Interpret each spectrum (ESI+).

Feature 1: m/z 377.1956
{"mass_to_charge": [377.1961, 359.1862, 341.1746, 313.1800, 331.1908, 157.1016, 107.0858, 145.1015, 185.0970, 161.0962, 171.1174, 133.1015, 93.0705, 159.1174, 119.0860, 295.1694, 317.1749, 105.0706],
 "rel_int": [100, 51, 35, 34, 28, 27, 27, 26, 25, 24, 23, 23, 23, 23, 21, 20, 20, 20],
 "ion": ["C21H29O6+ (precursor)", "C21H27O5+ loss of H2O", "C21H25O4+ loss of 2 H2O", "C20H25O3+ loss of CH2O2 + H2O", "C20H27O4+ loss of CH2O2", "C12H13+", "C8H11+", "C11H13+", "C13H13O+", "C11H13O+", "C13H15+", "C10H13+", "C7H9+", "C12H15+", "C9H11+", "C20H23O2+ loss of CH6O4", "C19H25O4+ loss of C2H4O2", "C8H9+"]}
Call: Likely formula C21H28O6 ([M+H]+, ion C21H29O6+). Eluted at 7.4 min.

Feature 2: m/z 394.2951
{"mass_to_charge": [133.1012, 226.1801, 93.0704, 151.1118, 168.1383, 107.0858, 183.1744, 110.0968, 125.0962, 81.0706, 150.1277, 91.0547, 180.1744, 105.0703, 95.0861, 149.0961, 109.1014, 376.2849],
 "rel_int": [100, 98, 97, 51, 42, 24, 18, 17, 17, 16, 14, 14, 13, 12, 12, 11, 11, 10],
 "ion": ["C10H13+", "C13H24NO2+", "C7H9+", "C10H15O+", "C10H18NO+", "C8H11+", "C12H23O+", "C7H12N+", "C8H13O+", "C6H9+", "C10H16N+", "C7H7+", "C12H22N+", "C8H9+", "C7H11+", "C10H13O+", "C8H13+", "C23H38NO3+ loss of H2O"]}
Call: Ion formula C23H40NO4+; adduct and structure open. Class: Fatty Acyls. Eluted at 9.7 min.

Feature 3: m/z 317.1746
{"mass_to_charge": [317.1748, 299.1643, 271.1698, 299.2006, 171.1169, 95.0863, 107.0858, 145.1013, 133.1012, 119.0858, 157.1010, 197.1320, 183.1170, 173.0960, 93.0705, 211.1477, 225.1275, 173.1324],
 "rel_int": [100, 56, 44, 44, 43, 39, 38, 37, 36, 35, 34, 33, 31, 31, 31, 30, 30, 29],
 "ion": ["C19H25O4+ (precursor)", "C19H23O3+ loss of H2O", "C18H23O2+ loss of CH2O2", "", "C13H15+", "C7H11+", "C8H11+", "C11H13+", "C10H13+", "C9H11+", "C12H13+", "", "C14H15+", "C12H13O+", "C7H9+", "C16H19+", "C16H17O+ loss of C3H8O3", "C13H17+"]}
Call: Ion formula C19H25O4+; adduct and structure open. Eluted at 6.7 min.

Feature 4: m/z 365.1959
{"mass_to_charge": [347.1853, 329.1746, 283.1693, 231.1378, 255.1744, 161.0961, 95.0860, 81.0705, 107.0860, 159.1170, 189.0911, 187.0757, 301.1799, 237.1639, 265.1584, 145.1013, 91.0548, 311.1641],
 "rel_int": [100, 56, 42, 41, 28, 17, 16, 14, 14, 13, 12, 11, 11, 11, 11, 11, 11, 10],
 "ion": ["C20H27O5+ loss of H2O", "C20H25O4+ loss of 2 H2O", "C19H23O2+ loss of CH6O4", "C15H19O2+", "C18H23O+", "C11H13O+", "C7H11+", "C6H9+", "C8H11+", "C12H15+", "C12H13O2+", "C12H11O2+", "C19H25O3+ loss of CH2O2 + H2O", "C18H21+", "", "C11H13+", "C7H7+", "C20H23O3+ loss of 3 H2O"]}
Call: Likely formula C20H28O6 ([M+H]+, ion C20H29O6+). Eluted at 8.4 min.

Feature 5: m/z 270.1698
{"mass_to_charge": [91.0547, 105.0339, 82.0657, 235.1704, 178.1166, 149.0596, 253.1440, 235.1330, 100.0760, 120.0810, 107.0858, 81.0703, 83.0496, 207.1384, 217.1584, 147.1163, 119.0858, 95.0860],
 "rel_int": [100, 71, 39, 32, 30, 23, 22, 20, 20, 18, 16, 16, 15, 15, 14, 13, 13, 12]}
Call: No annotation. Eluted at 7.3 min.

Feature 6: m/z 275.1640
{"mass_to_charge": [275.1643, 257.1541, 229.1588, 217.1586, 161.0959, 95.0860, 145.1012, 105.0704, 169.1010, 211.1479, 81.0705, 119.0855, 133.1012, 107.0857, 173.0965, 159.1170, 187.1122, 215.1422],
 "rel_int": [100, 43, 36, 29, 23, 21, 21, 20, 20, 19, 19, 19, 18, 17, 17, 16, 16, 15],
 "ion": ["C17H23O3+ (precursor)", "C17H21O2+ loss of H2O", "C16H21O+ loss of CH2O2", "C15H21O+ loss of C2H2O2", "C11H13O+", "C7H11+", "C11H13+", "C8H9+", "C13H13+", "C16H19+ loss of CH2O2 + H2O", "C6H9+", "C9H11+", "C10H13+", "C8H11+", "C12H13O+", "C12H15+", "C13H15O+ loss of C4H8O2", ""]}
Call: Ion formula C17H23O3+; adduct and structure open. Eluted at 8.4 min.

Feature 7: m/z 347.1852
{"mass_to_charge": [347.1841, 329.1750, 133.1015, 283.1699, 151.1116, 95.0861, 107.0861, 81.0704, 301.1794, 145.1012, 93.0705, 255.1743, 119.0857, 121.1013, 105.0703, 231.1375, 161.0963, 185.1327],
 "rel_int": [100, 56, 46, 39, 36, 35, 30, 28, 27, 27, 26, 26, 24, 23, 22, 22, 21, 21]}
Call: Unknown. Eluted at 8.6 min.

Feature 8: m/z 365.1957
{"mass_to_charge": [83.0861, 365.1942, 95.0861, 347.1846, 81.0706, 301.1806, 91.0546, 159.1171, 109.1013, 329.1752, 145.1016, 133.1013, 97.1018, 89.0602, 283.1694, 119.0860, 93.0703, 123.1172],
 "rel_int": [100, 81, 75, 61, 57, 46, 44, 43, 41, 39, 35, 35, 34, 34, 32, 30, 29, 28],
 "ion": ["C6H11+", "C20H29O6+ (precursor)", "C7H11+", "", "C6H9+", "C19H25O3+ loss of CH2O2 + H2O", "C7H7+", "C12H15+", "C8H13+", "C20H25O4+ loss of 2 H2O", "C11H13+", "C10H13+", "C7H13+", "C4H9O2+", "C19H23O2+ loss of CH6O4", "C9H11+", "C7H9+", "C9H15+"]}
Call: Likely formula C20H28O6 ([M+H]+, ion C20H29O6+). Eluted at 7.8 min.

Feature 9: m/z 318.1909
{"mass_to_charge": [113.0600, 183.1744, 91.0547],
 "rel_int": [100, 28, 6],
 "ion": ["C6H9O2+", "C12H23O+", "C7H7+"]}
Call: Likely formula C15H24O6 ([M+NH4]+, ion C15H28NO6+). Eluted at 9.2 min.

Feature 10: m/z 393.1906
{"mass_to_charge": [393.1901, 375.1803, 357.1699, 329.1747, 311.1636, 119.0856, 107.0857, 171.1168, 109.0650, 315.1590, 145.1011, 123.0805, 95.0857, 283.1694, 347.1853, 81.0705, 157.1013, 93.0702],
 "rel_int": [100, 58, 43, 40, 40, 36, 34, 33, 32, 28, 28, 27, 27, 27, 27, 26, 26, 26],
 "ion": ["C21H29O7+ (precursor)", "C21H27O6+ loss of H2O", "C21H25O5+ loss of 2 H2O", "C20H25O4+ loss of CH2O2 + H2O", "", "C9H11+", "C8H11+", "C13H15+", "C7H9O+", "C19H23O4+ loss of C2H6O3", "C11H13+", "C8H11O+", "C7H11+", "C19H23O2+", "C20H27O5+ loss of CH2O2", "C6H9+", "C12H13+", "C7H9+"]}
Call: Likely formula C21H28O7 ([M+H]+, ion C21H29O7+). Eluted at 6.6 min.

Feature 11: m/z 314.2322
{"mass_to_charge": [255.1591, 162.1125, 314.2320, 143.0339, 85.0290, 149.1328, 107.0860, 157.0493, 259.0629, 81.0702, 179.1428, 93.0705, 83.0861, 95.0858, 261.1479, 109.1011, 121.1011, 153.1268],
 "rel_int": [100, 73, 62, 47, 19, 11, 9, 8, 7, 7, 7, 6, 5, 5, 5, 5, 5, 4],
 "ion": ["C14H23O4+ loss of C3H9N", "C7H16NO3+", "C17H32NO4+ (precursor)", "C6H7O4+", "C4H5O2+", "C11H17+", "C8H11+", "C7H9O4+", "", "C6H9+", "C12H19O+", "C7H9+", "C6H11+", "C7H11+", "", "C8H13+", "C9H13+", "C10H17O+"]}
Call: Ion formula C17H32NO4+; adduct and structure open. Class: Fatty Acyls. Eluted at 7.3 min.

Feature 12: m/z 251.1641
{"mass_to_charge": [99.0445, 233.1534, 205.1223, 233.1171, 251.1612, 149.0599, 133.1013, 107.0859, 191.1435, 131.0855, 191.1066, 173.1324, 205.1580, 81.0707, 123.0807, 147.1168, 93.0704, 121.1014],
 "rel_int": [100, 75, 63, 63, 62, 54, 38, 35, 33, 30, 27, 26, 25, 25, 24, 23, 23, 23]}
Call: Unknown. Eluted at 8.0 min.

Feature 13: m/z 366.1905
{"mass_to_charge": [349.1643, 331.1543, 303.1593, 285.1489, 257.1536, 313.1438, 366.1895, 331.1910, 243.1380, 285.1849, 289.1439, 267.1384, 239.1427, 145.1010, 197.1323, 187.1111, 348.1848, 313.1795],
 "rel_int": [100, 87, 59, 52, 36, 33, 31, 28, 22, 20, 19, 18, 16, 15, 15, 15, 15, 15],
 "ion": ["C19H25O6+ loss of NH3", "C19H23O5+ loss of H2O + NH3", "C18H23O4+ loss of CH5NO2", "C18H21O3+ loss of CH7NO3", "C17H21O2+", "C19H21O4+ loss of 2 H2O + NH3", "C19H28NO6+ (precursor)", "", "C16H19O2+", "", "C17H21O4+ loss of C2H7NO2", "C18H19O2+ loss of CH9NO4", "C17H19O+", "C11H13+", "C15H17+", "", "", ""]}
Call: Likely formula C19H24O6 ([M+NH4]+, ion C19H28NO6+). Eluted at 6.9 min.

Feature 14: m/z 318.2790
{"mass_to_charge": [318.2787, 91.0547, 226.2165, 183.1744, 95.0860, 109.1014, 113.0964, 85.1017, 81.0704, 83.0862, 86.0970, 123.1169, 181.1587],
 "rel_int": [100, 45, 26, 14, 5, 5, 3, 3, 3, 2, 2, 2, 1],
 "ion": ["C21H36NO+ (precursor)", "C7H7+", "C14H28NO+ loss of C7H8", "C12H23O+", "C7H11+", "C8H13+", "C7H13O+", "C6H13+", "C6H9+", "C6H11+", "", "", ""]}
Call: Ion formula C21H36NO+; adduct and structure open. Eluted at 8.7 min.

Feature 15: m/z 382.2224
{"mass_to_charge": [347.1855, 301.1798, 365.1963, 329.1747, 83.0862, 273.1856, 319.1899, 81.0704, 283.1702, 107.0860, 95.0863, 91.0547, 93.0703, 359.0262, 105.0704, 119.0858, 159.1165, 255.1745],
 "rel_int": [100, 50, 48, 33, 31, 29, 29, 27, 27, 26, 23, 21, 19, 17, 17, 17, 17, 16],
 "ion": ["C20H27O5+ loss of H2O + NH3", "C19H25O3+ loss of CH7NO3", "C20H29O6+ loss of NH3", "C20H25O4+ loss of 2 H2O + NH3", "C6H11+", "C18H25O2+", "", "C6H9+", "C19H23O2+ loss of CH9NO4", "C8H11+", "C7H11+", "C7H7+", "C7H9+", "", "C8H9+", "C9H11+", "C12H15+", "C18H23O+"]}
Call: Likely formula C20H28O6 ([M+NH4]+, ion C20H32NO6+). Eluted at 8.3 min.

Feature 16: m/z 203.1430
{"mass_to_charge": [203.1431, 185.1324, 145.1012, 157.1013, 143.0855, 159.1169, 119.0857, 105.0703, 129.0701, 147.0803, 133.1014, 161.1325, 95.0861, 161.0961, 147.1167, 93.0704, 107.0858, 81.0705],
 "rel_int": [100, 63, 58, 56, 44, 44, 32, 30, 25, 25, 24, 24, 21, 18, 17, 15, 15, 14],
 "ion": ["C14H19O+ (precursor)", "C14H17+ loss of H2O", "C11H13+ loss of C3H6O", "C12H13+ loss of C2H6O", "C11H11+ loss of C3H8O", "C12H15+ loss of C2H4O", "C9H11+ loss of C5H8O", "C8H9+ loss of C6H10O", "C10H9+ loss of C4H10O", "C10H11O+ loss of C4H8", "C10H13+ loss of C4H6O", "C12H17+ loss of C2H2O", "C7H11+", "C11H13O+ loss of C3H6", "C11H15+ loss of C3H4O", "C7H9+", "C8H11+ loss of C6H8O", "C6H9+"]}
Call: Ion formula C14H19O+; adduct and structure open. Eluted at 8.6 min.

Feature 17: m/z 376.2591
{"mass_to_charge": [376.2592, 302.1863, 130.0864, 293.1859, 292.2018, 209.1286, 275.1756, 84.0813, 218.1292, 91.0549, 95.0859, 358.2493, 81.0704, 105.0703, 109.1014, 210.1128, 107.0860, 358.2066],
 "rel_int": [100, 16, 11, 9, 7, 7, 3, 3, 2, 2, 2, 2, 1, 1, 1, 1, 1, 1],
 "ion": ["C21H34N3O3+ (precursor)", "C17H24N3O2+ loss of C4H10O", "C6H12NO2+", "C16H25N2O3+ loss of C5H9N", "C16H26N3O2+ loss of C5H8O", "C11H17N2O2+", "C16H23N2O2+", "C5H10N+", "C12H16N3O+", "C7H7+", "C7H11+", "C21H32N3O2+ loss of H2O", "C6H9+", "C8H9+", "C8H13+", "C11H16NO3+", "C8H11+", ""]}
Call: Likely formula C21H33N3O3 ([M+H]+, ion C21H34N3O3+). Eluted at 9.3 min.
Possible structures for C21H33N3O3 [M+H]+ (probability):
- CC(C)(C)C(=O)Nc1cc(NC(=O)C(C)(C)C)cc(NC(=O)C(C)(C)C)c1: 37%
- 16-[(aminocarbonyl)hydrazono]stachan-18-oic acid, CC12CCC3C(CCC4C(C)(C(=O)O)CCCC34C)(CC1=NNC(N)=O)C2: 4%
- none of these: 59%

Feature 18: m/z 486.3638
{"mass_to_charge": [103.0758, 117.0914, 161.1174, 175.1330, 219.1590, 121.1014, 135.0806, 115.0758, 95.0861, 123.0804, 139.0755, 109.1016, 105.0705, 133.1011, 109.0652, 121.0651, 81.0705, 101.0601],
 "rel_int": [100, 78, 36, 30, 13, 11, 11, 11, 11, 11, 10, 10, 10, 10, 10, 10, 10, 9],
 "ion": ["C5H11O2+", "C6H13O2+", "C8H17O3+", "C9H19O3+", "C11H23O4+", "C9H13+", "C9H11O+", "C6H11O2+", "C7H11+", "C8H11O+", "C8H11O2+", "C8H13+", "C8H9+", "C10H13+", "C7H9O+", "C8H9O+", "C6H9+", "C5H9O2+"]}
Call: Likely formula C23H48O9 ([M+NH4]+, ion C23H52NO9+). Eluted at 7.0 min.
Possible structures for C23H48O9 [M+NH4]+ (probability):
- CC(O)COC(C)COC(C)COC(C)COC(C)COC(C)COC(C)COCCO (in silico): 6%
- CC(CO)OCC(C)OCC(C)OCC(C)OCC(C)OCC(C)OCC(C)OCCO (in silico): 5%
- none of these: 89%

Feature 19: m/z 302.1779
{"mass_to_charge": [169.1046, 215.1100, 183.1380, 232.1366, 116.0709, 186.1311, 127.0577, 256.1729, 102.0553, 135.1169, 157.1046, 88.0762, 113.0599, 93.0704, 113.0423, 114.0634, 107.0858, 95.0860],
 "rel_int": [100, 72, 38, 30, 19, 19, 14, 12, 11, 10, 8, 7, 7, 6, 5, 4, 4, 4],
 "ion": ["C10H17S+", "C11H19O2S+ loss of C4H9NO", "C11H19O2+", "C11H22NO2S+ loss of C4H6O", "C5H10NO2+", "C10H20NS+", "C7H11S+", "C14H26NOS+ loss of CH2O2", "C4H8NO2+", "C10H15+", "C9H17S+", "C4H10NO+", "C6H9O2+", "C7H9+", "C6H9S+", "", "C8H11+", ""]}
Call: Likely formula C15H27NO3S ([M+H]+, ion C15H28NO3S+). Class: Carboxylic acids and derivatives. Eluted at 9.5 min.

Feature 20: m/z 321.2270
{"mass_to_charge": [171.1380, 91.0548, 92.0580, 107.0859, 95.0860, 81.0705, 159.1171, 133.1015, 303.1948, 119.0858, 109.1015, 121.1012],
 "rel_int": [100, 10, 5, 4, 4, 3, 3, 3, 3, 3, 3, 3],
 "ion": ["C10H19O2+", "C7H7+", "", "", "", "", "", "", "", "", "", ""]}
Call: Likely formula C16H32O6 ([M+H]+, ion C16H33O6+). Eluted at 8.6 min.
Possible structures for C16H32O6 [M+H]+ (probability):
- 2-[2-[2-(2-hydroxyethoxy)ethoxy]ethoxy]ethyl octanoate, CCCCCCCC(=O)OCCOCCOCCOCCO: 24%
- none of these: 76%

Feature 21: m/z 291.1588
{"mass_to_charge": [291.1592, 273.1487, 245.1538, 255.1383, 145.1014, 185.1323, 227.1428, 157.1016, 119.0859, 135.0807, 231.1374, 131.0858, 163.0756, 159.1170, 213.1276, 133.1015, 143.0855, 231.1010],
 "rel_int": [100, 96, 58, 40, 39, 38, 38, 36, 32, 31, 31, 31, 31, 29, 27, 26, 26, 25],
 "ion": ["C17H23O4+ (precursor)", "C17H21O3+ loss of H2O", "C16H21O2+ loss of CH2O2", "C17H19O2+ loss of 2 H2O", "C11H13+", "C14H17+", "C16H19O+ loss of CH2O2 + H2O", "C12H13+", "C9H11+", "C9H11O+", "", "C10H11+", "", "C12H15+", "C15H17O+ loss of C2H6O3", "C10H13+", "C11H11+", ""]}
Call: Level 3: related to the [M+H-H2O]+ ion of artemisinin, CC1CCC2C(C)C(=O)OC3OC4(C)CCC1C32OO4, with +C2H2 (+26.0157 Da). Ion formula C17H23O4+. Treat the relationship as a lead only. Eluted at 6.5 min.

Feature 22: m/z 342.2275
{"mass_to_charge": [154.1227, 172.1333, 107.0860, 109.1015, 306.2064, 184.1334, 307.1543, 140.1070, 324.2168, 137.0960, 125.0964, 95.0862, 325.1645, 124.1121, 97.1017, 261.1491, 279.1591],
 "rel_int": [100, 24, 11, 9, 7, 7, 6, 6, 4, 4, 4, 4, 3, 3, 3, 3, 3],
 "ion": ["C9H16NO+", "C9H18NO2+", "C8H11+", "C8H13+", "C18H28NO3+ loss of 2 H2O", "C10H18NO2+", "", "C8H14NO+", "C18H30NO4+ loss of H2O", "", "", "", "", "", "", "", ""]}
Call: Ion formula C18H32NO5+; adduct and structure open. Eluted at 7.1 min.

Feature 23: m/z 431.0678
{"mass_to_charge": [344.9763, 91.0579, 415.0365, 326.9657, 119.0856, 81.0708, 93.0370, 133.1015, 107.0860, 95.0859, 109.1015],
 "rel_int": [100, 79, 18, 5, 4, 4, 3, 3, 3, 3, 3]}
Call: No confident match or formula. Eluted at 9.5 min.

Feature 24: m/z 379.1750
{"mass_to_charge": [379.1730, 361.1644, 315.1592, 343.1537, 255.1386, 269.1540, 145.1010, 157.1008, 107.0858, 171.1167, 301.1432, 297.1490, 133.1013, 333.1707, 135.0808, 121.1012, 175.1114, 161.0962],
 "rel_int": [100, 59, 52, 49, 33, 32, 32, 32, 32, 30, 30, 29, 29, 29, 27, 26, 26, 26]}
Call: No confident match or formula. Eluted at 6.6 min.

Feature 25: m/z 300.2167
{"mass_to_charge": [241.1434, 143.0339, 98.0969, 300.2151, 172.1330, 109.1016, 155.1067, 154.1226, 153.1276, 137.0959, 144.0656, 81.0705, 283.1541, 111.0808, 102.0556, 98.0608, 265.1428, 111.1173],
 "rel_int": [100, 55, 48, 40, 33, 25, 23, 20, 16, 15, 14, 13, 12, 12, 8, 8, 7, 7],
 "ion": ["C13H21O4+ loss of C3H9N", "C6H7O4+", "C6H12N+", "C16H30NO4+ (precursor)", "C9H18NO2+", "C8H13+", "C9H15O2+", "C9H16NO+", "C10H17O+", "C9H13O+", "C6H10NO3+", "C6H9+", "", "C7H11O+", "C4H8NO2+", "C5H8NO+", "", "C8H15+"]}
Call: Ion formula C16H30NO4+; adduct and structure open. Eluted at 7.0 min.

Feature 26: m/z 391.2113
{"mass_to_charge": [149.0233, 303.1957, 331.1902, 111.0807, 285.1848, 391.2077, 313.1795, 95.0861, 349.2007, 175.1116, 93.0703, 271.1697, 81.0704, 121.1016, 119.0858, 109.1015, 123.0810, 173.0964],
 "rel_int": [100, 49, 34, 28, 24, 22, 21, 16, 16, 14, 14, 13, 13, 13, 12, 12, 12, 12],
 "ion": ["C8H5O3+", "C19H27O3+ loss of C3H4O3", "C20H27O4+ loss of C2H4O2", "C7H11O+", "C19H25O2+", "", "", "C7H11+", "C20H29O5+ loss of C2H2O", "C12H15O+", "C7H9+", "C18H23O2+", "C6H9+", "C9H13+", "C9H11+", "C8H13+", "C8H11O+", "C12H13O+"]}
Call: Ion formula C22H31O6+; adduct and structure open. Eluted at 9.5 min.

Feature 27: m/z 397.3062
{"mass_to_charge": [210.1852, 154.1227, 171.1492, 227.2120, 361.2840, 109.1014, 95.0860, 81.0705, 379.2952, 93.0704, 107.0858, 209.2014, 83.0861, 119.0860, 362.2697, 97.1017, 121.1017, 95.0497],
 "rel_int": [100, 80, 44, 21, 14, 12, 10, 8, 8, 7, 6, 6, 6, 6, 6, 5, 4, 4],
 "ion": ["C13H24NO+", "C9H16NO+", "C9H19N2O+", "C13H27N2O+", "", "C8H13+", "C7H11+", "C6H9+", "C22H39N2O3+ loss of H2O", "C7H9+", "C8H11+", "C13H25N2+", "C6H11+", "C9H11+", "C22H36NO3+ loss of H2O + NH3", "C7H13+", "C9H13+", "C6H7O+"]}
Call: Ion formula C22H41N2O4+; adduct and structure open. Eluted at 8.5 min.

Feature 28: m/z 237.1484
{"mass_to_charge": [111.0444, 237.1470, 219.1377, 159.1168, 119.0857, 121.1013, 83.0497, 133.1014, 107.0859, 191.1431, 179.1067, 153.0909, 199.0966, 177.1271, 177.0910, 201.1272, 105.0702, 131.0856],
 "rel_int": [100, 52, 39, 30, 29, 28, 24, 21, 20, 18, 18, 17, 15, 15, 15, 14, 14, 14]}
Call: No annotation. Eluted at 7.0 min.

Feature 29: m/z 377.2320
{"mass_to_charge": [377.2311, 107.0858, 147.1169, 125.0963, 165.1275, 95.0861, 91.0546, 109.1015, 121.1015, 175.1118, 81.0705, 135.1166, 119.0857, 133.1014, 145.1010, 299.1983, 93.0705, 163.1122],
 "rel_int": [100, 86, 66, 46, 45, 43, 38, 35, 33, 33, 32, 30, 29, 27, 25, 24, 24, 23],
 "ion": ["C22H33O5+ (precursor)", "C8H11+", "C11H15+", "C8H13O+", "C11H17O+", "C7H11+", "C7H7+", "C8H13+", "C9H13+", "C12H15O+", "C6H9+", "C10H15+", "C9H11+", "C10H13+", "C11H13+", "", "C7H9+", "C11H15O+"]}
Call: Level 3: related to the [M+H]+ ion of 3-HYDROXY-4-(SUCCIN-2-YL)-CARYOLANE delta-LACTONE, CC12CCC3C(CC3(C)C)C3(C1)OC(=O)CC(C(=O)O)C3CC2, with +C3H4O (+56.0262 Da). Ion C22H33O5+, neutral C22H32O5. The scaffold is a hypothesis. Eluted at 9.7 min.

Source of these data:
Source given for the study: environmental samples
Mass spectrometer: Q Exactive
Preparation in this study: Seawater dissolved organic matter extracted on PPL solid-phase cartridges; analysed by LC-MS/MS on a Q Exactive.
Run details: setting: coastal survey (MBHUI); material: seawater dissolved organic matter (PPL extract); extract: PPL solid phase extraction
Dataset: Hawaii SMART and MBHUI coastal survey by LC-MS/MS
